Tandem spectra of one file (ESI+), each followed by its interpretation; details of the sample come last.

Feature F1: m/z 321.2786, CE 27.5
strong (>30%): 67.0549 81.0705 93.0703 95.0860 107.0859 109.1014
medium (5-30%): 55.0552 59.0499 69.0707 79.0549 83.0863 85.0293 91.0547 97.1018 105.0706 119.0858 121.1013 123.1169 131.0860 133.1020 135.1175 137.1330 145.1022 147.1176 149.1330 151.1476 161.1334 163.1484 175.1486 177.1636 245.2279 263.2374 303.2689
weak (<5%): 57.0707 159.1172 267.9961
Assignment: Ion formula C21H37O2+; adduct and structure open.
Peak formulas, by exact mass: 303.2689 = C21H35O+; 263.2374 = C18H31O+; 177.1636 = C13H21+; 175.1486 = C13H19+; 163.1484 = C12H19+; 161.1334 = C12H17+; 159.1172 = C12H15+; 151.1476 = C11H19+; 149.1330 = C11H17+; 147.1176 = C11H15+; 145.1022 = C11H13+; 137.1330 = C10H17+; 135.1175 = C10H15+; 133.1020 = C10H13+; 131.0860 = C10H11+; 123.1169 = C9H15+; 121.1013 = C9H13+; 119.0858 = C9H11+; 109.1014 = C8H13+; 107.0859 = C8H11+; 105.0706 = C8H9+; 97.1018 = C7H13+; 95.0860 = C7H11+; 93.0703 = C7H9+; 91.0547 = C7H7+; 85.0293 = C4H5O2+; 83.0863 = C6H11+; 81.0705 = C6H9+; 79.0549 = C6H7+; 69.0707 = C5H9+; 67.0549 = C5H7+; 59.0499 = C3H7O+; 57.0707 = C4H9+; 55.0552 = C4H7+

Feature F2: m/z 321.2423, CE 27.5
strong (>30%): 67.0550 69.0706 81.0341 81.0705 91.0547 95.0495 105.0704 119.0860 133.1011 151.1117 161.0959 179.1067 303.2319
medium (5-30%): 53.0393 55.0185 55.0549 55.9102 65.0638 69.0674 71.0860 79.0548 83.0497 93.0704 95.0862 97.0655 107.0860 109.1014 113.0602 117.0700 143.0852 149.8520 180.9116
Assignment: Ion formula C20H33O3+; adduct and structure open.
Peak formulas, by exact mass: 303.2319 = C20H31O2+; 179.1067 = C11H15O2+; 161.0959 = C11H13O+; 151.1117 = C10H15O+; 143.0852 = C11H11+; 133.1011 = C10H13+; 119.0860 = C9H11+; 117.0700 = C9H9+; 113.0602 = C6H9O2+; 109.1014 = C8H13+; 107.0860 = C8H11+; 105.0704 = C8H9+; 97.0655 = C6H9O+; 95.0862 = C7H11+; 95.0495 = C6H7O+; 93.0704 = C7H9+; 91.0547 = C7H7+; 83.0497 = C5H7O+; 81.0705 = C6H9+; 81.0341 = C5H5O+; 79.0548 = C6H7+; 71.0860 = C5H11+; 69.0706 = C5H9+; 67.0550 = C5H7+; 55.0549 = C4H7+; 55.0185 = C3H3O+; 53.0393 = C4H5+

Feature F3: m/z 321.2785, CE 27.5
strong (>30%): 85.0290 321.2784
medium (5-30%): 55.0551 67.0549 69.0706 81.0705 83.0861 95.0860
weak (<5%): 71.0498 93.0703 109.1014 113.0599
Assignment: Likely formula C21H36O2 ([M+H]+, ion C21H37O2+).
Candidates for C21H36O2 [M+H]+, with the chance of each: CCCCC=CCCCCCCCCCC1CC(=O)C=C(C)O1 (in silico), p=0.14; other, p=0.86
Peak formulas, by exact mass: 321.2784 = C21H37O2+ (precursor); 113.0599 = C6H9O2+; 95.0860 = C7H11+; 93.0703 = C7H9+; 85.0290 = C4H5O2+; 83.0861 = C6H11+; 81.0705 = C6H9+; 69.0706 = C5H9+; 67.0549 = C5H7+; 55.0551 = C4H7+

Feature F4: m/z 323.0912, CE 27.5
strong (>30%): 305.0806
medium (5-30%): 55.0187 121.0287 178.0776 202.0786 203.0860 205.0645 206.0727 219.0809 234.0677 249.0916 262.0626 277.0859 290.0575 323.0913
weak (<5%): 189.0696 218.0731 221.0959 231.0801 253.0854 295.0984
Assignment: Likely formula C19H14O5 ([M+H]+, ion C19H15O5+).
Peak formulas, by exact mass: 323.0913 = C19H15O5+ (precursor); 305.0806 = C19H13O4+; 290.0575 = C18H10O4+•; 277.0859 = C18H13O3+; 249.0916 = C17H13O2+; 234.0677 = C16H10O2+•; 219.0809 = C16H11O+; 206.0727 = C15H10O+•; 205.0645 = C15H9O+; 203.0860 = C16H11+; 178.0776 = C14H10+•; 121.0287 = C7H5O2+; 55.0187 = C3H3O+

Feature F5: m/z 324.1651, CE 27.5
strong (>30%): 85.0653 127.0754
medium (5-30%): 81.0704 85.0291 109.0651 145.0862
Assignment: Likely formula C13H22O8 ([M+NH4]+, ion C13H26NO8+).
Peak formulas, by exact mass: 145.0862 = C7H13O3+; 127.0754 = C7H11O2+; 109.0651 = C7H9O+; 85.0653 = C5H9O+; 85.0291 = C4H5O2+; 81.0704 = C6H9+

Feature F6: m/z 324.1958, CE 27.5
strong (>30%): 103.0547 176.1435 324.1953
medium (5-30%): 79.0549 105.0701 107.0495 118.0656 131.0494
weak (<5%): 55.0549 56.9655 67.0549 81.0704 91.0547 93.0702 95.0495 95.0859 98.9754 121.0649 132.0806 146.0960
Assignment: Ion formula C21H26NO2+; adduct and structure open.
Peak formulas, by exact mass: 324.1953 = C21H26NO2+ (precursor); 176.1435 = C12H18N+; 146.0960 = C10H12N+; 132.0806 = C9H10N+; 131.0494 = C9H7O+; 121.0649 = C8H9O+; 118.0656 = C8H8N+; 107.0495 = C7H7O+; 105.0701 = C8H9+; 103.0547 = C8H7+; 95.0859 = C7H11+; 95.0495 = C6H7O+; 93.0702 = C7H9+; 91.0547 = C7H7+; 81.0704 = C6H9+; 79.0549 = C6H7+; 67.0549 = C5H7+

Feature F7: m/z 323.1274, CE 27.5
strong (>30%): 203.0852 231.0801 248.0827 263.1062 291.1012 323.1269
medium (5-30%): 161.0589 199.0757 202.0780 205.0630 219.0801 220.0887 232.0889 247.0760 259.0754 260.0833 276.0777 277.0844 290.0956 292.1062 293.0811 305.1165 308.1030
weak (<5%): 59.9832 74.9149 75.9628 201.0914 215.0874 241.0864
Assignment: Ion formula C20H19O4+; adduct and structure open.
Peak formulas, by exact mass: 323.1269 = C20H19O4+ (precursor); 293.0811 = C18H13O4+; 291.1012 = C19H15O3+; 276.0777 = C18H12O3+•; 263.1062 = C18H15O2+; 260.0833 = C18H12O2+•; 259.0754 = C18H11O2+; 248.0827 = C17H12O2+•; 247.0760 = C17H11O2+; 241.0864 = C15H13O3+; 232.0889 = C17H12O+•; 231.0801 = C17H11O+; 220.0887 = C16H12O+•; 219.0801 = C16H11O+; 203.0852 = C16H11+; 202.0780 = C16H10+•; 201.0914 = C13H13O2+; 199.0757 = C13H11O2+; 161.0589 = C10H9O2+

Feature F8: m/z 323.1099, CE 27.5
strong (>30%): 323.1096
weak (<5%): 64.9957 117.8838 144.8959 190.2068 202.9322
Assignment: No annotation.

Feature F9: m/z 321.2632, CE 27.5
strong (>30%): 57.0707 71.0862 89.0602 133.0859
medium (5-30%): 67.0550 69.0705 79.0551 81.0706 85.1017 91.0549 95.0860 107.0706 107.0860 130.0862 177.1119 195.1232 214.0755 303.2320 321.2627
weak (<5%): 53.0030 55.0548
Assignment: Likely formula C17H36O5 ([M+H]+, ion C17H37O5+). Class: Organooxygen compounds.
Candidates for C17H36O5 [M+H]+, with the chance of each: 2-[2-[2-(2-nonoxyethoxy)ethoxy]ethoxy]ethanol, CCCCCCCCCOCCOCCOCCOCCO, p=0.30; 2-[2-[2-[2-(7-methyloctoxy)ethoxy]ethoxy]ethoxy]ethanol, CC(C)CCCCCCOCCOCCOCCOCCO, p=0.04; other, p=0.66
Peak formulas, by exact mass: 321.2627 = C17H37O5+ (precursor); 195.1232 = C8H19O5+; 107.0860 = C8H11+; 107.0706 = C4H11O3+; 95.0860 = C7H11+; 91.0549 = C7H7+; 85.1017 = C6H13+; 81.0706 = C6H9+; 79.0551 = C6H7+; 71.0862 = C5H11+; 69.0705 = C5H9+; 67.0550 = C5H7+; 57.0707 = C4H9+; 53.0030 = C3HO+

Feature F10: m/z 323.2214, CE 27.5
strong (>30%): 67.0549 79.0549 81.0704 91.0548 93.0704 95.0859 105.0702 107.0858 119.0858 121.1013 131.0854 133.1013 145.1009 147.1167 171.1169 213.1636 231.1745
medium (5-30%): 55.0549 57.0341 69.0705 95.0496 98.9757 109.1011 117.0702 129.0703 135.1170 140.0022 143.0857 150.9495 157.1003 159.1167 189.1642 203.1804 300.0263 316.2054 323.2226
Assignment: Ion formula C19H31O4+; adduct and structure open.
Peak formulas, by exact mass: 323.2226 = C19H31O4+ (precursor); 231.1745 = C16H23O+; 213.1636 = C16H21+; 203.1804 = C15H23+; 189.1642 = C14H21+; 171.1169 = C13H15+; 159.1167 = C12H15+; 147.1167 = C11H15+; 145.1009 = C11H13+; 143.0857 = C11H11+; 135.1170 = C10H15+; 133.1013 = C10H13+; 131.0854 = C10H11+; 129.0703 = C10H9+; 121.1013 = C9H13+; 119.0858 = C9H11+; 117.0702 = C9H9+; 109.1011 = C8H13+; 107.0858 = C8H11+; 105.0702 = C8H9+; 95.0859 = C7H11+; 95.0496 = C6H7O+; 93.0704 = C7H9+; 91.0548 = C7H7+; 81.0704 = C6H9+; 79.0549 = C6H7+; 69.0705 = C5H9+; 67.0549 = C5H7+; 57.0341 = C3H5O+; 55.0549 = C4H7+

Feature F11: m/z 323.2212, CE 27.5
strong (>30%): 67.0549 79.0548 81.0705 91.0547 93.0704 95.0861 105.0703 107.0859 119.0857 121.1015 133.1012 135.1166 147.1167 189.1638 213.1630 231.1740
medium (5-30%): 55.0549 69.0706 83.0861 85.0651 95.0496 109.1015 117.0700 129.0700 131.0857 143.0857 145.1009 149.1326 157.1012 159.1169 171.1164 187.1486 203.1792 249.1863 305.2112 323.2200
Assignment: Ion formula C19H31O4+; adduct and structure open.
Peak formulas, by exact mass: 323.2200 = C19H31O4+ (precursor); 305.2112 = C19H29O3+; 231.1740 = C16H23O+; 203.1792 = C15H23+; 189.1638 = C14H21+; 187.1486 = C14H19+; 171.1164 = C13H15+; 159.1169 = C12H15+; 157.1012 = C12H13+; 149.1326 = C11H17+; 147.1167 = C11H15+; 145.1009 = C11H13+; 143.0857 = C11H11+; 135.1166 = C10H15+; 133.1012 = C10H13+; 131.0857 = C10H11+; 129.0700 = C10H9+; 121.1015 = C9H13+; 119.0857 = C9H11+; 117.0700 = C9H9+; 109.1015 = C8H13+; 107.0859 = C8H11+; 105.0703 = C8H9+; 95.0861 = C7H11+; 95.0496 = C6H7O+; 93.0704 = C7H9+; 91.0547 = C7H7+; 85.0651 = C5H9O+; 83.0861 = C6H11+; 81.0705 = C6H9+; 79.0548 = C6H7+; 69.0706 = C5H9+; 67.0549 = C5H7+; 55.0549 = C4H7+

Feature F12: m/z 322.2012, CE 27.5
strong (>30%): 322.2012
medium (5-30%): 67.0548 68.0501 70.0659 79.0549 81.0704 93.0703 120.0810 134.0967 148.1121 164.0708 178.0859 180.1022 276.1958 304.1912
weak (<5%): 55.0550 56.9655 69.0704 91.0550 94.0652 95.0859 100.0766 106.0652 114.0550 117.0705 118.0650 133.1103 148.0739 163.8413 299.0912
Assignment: Ion formula C18H28NO4+; adduct and structure open.
Peak formulas, by exact mass: 322.2012 = C18H28NO4+ (precursor); 304.1912 = C18H26NO3+; 276.1958 = C17H26NO2+; 180.1022 = C10H14NO2+; 178.0859 = C10H12NO2+; 164.0708 = C9H10NO2+; 148.1121 = C10H14N+; 134.0967 = C9H12N+; 120.0810 = C8H10N+; 118.0650 = C8H8N+; 117.0705 = C9H9+; 114.0550 = C5H8NO2+; 106.0652 = C7H8N+; 100.0766 = C5H10NO+; 95.0859 = C7H11+; 94.0652 = C6H8N+; 93.0703 = C7H9+; 91.0550 = C7H7+; 81.0704 = C6H9+; 79.0549 = C6H7+; 70.0659 = C4H8N+; 69.0704 = C5H9+; 68.0501 = C4H6N+; 67.0548 = C5H7+; 55.0550 = C4H7+

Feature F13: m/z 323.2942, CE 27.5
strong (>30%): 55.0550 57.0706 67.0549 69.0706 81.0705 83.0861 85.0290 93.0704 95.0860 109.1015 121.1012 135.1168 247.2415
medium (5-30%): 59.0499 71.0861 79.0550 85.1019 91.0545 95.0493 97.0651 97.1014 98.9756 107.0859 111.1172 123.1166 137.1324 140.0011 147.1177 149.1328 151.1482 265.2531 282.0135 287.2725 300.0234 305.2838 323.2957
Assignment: Ion formula C21H39O2+; adduct and structure open.
Peak formulas, by exact mass: 323.2957 = C21H39O2+ (precursor); 305.2838 = C21H37O+; 265.2531 = C18H33O+; 247.2415 = C18H31+; 151.1482 = C11H19+; 149.1328 = C11H17+; 147.1177 = C11H15+; 137.1324 = C10H17+; 135.1168 = C10H15+; 123.1166 = C9H15+; 121.1012 = C9H13+; 111.1172 = C8H15+; 109.1015 = C8H13+; 107.0859 = C8H11+; 97.1014 = C7H13+; 97.0651 = C6H9O+; 95.0860 = C7H11+; 95.0493 = C6H7O+; 93.0704 = C7H9+; 91.0545 = C7H7+; 85.1019 = C6H13+; 85.0290 = C4H5O2+; 83.0861 = C6H11+; 81.0705 = C6H9+; 79.0550 = C6H7+; 71.0861 = C5H11+; 69.0706 = C5H9+; 67.0549 = C5H7+; 59.0499 = C3H7O+; 57.0706 = C4H9+; 55.0550 = C4H7+

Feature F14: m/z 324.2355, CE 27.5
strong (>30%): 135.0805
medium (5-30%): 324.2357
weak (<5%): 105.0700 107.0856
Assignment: C19H34NOS+ fits the precursor and fragments; [M+H]+ of C19H33NOS. Structure not assigned.
Peak formulas, by exact mass: 324.2357 = C19H34NOS+ (precursor); 135.0805 = C9H11O+

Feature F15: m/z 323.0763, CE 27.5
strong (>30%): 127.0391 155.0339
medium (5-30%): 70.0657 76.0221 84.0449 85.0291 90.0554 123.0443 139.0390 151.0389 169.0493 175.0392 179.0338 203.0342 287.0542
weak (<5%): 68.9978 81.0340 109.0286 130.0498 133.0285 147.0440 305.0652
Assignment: Likely formula C15H14O8 ([M+H]+, ion C15H15O8+).
Candidates for C15H14O8 [M+H]+, with the chance of each: Oc1cc(O)c(C2Oc3cc(O)cc(O)c3C(O)C2O)c(O)c1, p=0.33; Leucodelphinidin, Oc1cc(O)c2c(c1)OC(c1cc(O)c(O)c(O)c1)C(O)C2O, p=0.15; 2-(3,4-dihydroxyphenyl)-4H-chromene-2,3,3,5,7-pentol, Oc1cc(O)c2c(c1)OC(O)(c1ccc(O)c(O)c1)C(O)(O)C2, p=0.06; O=C(Cc1c(O)cc(O)cc1O)C(O)c1cc(O)c(O)c(O)c1, p=0.04; Oc1cc(O)c2c(c1)OC(O)(c1ccc(O)c(O)c1)C(O)C2O, p=0.04; other, p=0.38
Peak formulas, by exact mass: 203.0342 = C11H7O4+; 179.0338 = C9H7O4+; 175.0392 = C10H7O3+; 169.0493 = C8H9O4+; 155.0339 = C7H7O4+; 151.0389 = C8H7O3+; 147.0440 = C9H7O2+; 139.0390 = C7H7O3+; 133.0285 = C8H5O2+; 127.0391 = C6H7O3+; 123.0443 = C7H7O2+; 109.0286 = C6H5O2+; 85.0291 = C4H5O2+; 81.0340 = C5H5O+; 68.9978 = C3HO2+

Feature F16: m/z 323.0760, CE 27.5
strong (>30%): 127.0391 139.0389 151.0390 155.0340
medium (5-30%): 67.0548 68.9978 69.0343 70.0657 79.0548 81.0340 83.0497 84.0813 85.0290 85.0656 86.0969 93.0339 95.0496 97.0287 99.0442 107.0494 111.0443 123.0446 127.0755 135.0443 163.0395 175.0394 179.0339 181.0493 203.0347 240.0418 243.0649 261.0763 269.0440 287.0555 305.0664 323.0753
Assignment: Formula C15H14O8 ([M+H]+), rings plus double bonds: 9. No structure assigned.
Peak formulas, by exact mass: 323.0753 = C15H15O8+ (precursor); 305.0664 = C15H13O7+; 287.0555 = C15H11O6+; 269.0440 = C15H9O5+; 261.0763 = C14H13O5+; 243.0649 = C14H11O4+; 203.0347 = C11H7O4+; 181.0493 = C9H9O4+; 179.0339 = C9H7O4+; 175.0394 = C10H7O3+; 163.0395 = C9H7O3+; 155.0340 = C7H7O4+; 151.0390 = C8H7O3+; 139.0389 = C7H7O3+; 135.0443 = C8H7O2+; 127.0755 = C7H11O2+; 127.0391 = C6H7O3+; 123.0446 = C7H7O2+; 111.0443 = C6H7O2+; 107.0494 = C7H7O+; 99.0442 = C5H7O2+; 97.0287 = C5H5O2+; 95.0496 = C6H7O+; 93.0339 = C6H5O+; 85.0656 = C5H9O+; 85.0290 = C4H5O2+; 83.0497 = C5H7O+; 81.0340 = C5H5O+; 79.0548 = C6H7+; 69.0343 = C4H5O+; 68.9978 = C3HO2+; 67.0548 = C5H7+

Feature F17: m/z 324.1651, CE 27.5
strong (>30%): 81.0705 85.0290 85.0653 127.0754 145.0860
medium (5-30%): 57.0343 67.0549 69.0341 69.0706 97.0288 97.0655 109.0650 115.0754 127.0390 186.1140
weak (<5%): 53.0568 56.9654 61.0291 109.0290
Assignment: Likely formula C13H22O8 ([M+NH4]+, ion C13H26NO8+).
Peak formulas, by exact mass: 145.0860 = C7H13O3+; 127.0754 = C7H11O2+; 127.0390 = C6H7O3+; 115.0754 = C6H11O2+; 109.0650 = C7H9O+; 109.0290 = C6H5O2+; 97.0655 = C6H9O+; 97.0288 = C5H5O2+; 85.0653 = C5H9O+; 85.0290 = C4H5O2+; 81.0705 = C6H9+; 69.0706 = C5H9+; 69.0341 = C4H5O+; 67.0549 = C5H7+; 61.0291 = C2H5O2+; 57.0343 = C3H5O+

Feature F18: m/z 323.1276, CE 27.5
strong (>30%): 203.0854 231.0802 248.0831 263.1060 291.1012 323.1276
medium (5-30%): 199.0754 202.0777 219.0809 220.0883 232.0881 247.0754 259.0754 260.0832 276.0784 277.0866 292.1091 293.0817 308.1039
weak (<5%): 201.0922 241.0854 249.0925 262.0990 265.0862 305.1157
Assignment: Ion formula C20H19O4+; adduct and structure open.
Peak formulas, by exact mass: 323.1276 = C20H19O4+ (precursor); 293.0817 = C18H13O4+; 292.1091 = C19H16O3+•; 291.1012 = C19H15O3+; 277.0866 = C18H13O3+; 276.0784 = C18H12O3+•; 263.1060 = C18H15O2+; 260.0832 = C18H12O2+•; 259.0754 = C18H11O2+; 248.0831 = C17H12O2+•; 247.0754 = C17H11O2+; 241.0854 = C15H13O3+; 232.0881 = C17H12O+•; 231.0802 = C17H11O+; 220.0883 = C16H12O+•; 219.0809 = C16H11O+; 203.0854 = C16H11+; 202.0777 = C16H10+•; 201.0922 = C13H13O2+; 199.0754 = C13H11O2+

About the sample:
Organism listed for the study: Ginkgo biloba
Acquired on: Q Exactive
Data set: Reference metabolome of Ginkgo biloba, several tissues, redundant spectra removed
